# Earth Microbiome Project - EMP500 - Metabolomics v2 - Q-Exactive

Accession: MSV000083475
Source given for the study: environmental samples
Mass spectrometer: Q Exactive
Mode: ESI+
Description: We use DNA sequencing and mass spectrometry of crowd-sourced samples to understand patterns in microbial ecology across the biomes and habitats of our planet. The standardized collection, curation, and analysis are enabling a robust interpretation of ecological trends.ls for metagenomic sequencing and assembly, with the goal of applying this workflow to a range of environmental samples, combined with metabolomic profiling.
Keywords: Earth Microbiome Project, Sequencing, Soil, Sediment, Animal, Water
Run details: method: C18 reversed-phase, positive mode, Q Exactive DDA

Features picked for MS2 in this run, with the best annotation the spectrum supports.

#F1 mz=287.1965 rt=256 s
- Top (above 50% of base peak): 84.081 [C5H10N+], 287.196 [C14H27N2O4+ (precursor)]
- High (15-50%): 130.086 [C6H12NO2+]
- Mid (4-15%): 95.085, 140.107 [C8H14NO+], 158.117 [C8H16NO2+], 172.133, 224.165 [C13H22NO2+ (loss of CH5NO2)], 226.180, 242.175 [C13H24NO3+ (loss of CH3NO)], 270.170 [C14H24NO4+ (loss of NH3)]
- Low (below 4%): 86.096 [C5H12N+], 128.070 [C6H10NO2+]
Which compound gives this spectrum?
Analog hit: Lys-C8:0 | CCCCCCCC(=O)NC(CCCCN)C(=O)O | [M+H]+ | delta +13.9793 | +O -H2. Ion C14H27N2O4+, neutral C14H26N2O4. The scaffold is a hypothesis.

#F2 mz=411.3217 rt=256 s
- Top (above 50% of base peak): 411.323 [C23H43N2O4+ (precursor)]
- High (15-50%): 72.081 [C4H10N+], 393.312 [C23H41N2O3+ (loss of H2O)]
- Mid (4-15%): 151.123 [C9H15N2+], 207.186 [C13H23N2+], 221.201 [C14H25N2+], 375.301 [C23H39N2O2+ (loss of 2 H2O)]
- Low (below 4%): 55.055, 67.055 [C5H7+], 70.065 [C4H8N+], 81.070 [C6H9+], 84.081 [C5H10N+], 86.097, 95.085 [C7H11+], 109.076, 118.086 [C5H12NO2+], 152.131, 237.196 [C14H25N2O+], 277.217, 293.223 [C17H29N2O2+], 367.295 [C21H39N2O3+ (loss of C2H4O)]
What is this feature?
Ion C23H43N2O4+, likely [M+H]+ of C23H42N2O4; structure open. Confidence 0.70.

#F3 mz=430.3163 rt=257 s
- Top (above 50% of base peak): 72.081 [C4H10N+]
- High (15-50%): 118.086 [C5H12NO2+]
- Mid (4-15%): 55.055 [C4H7+], 100.076, 277.216
- Low (below 4%): 144.102, 295.227 [C18H31O3+], 412.305 [C23H42NO5+ (loss of H2O)]
Annotation?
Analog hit: 3-hydroxyheptadecanoyl valine | CCCCCCCCCCCCCCC(O)CC(=O)NC(C(=O)O)C(C)C | [M+H]+ | delta +43.9898 | +CO2. Likely C23H43NO6, observed as [M+H]+. Reads as a carboxyl group added. Treat the relationship as a lead only.
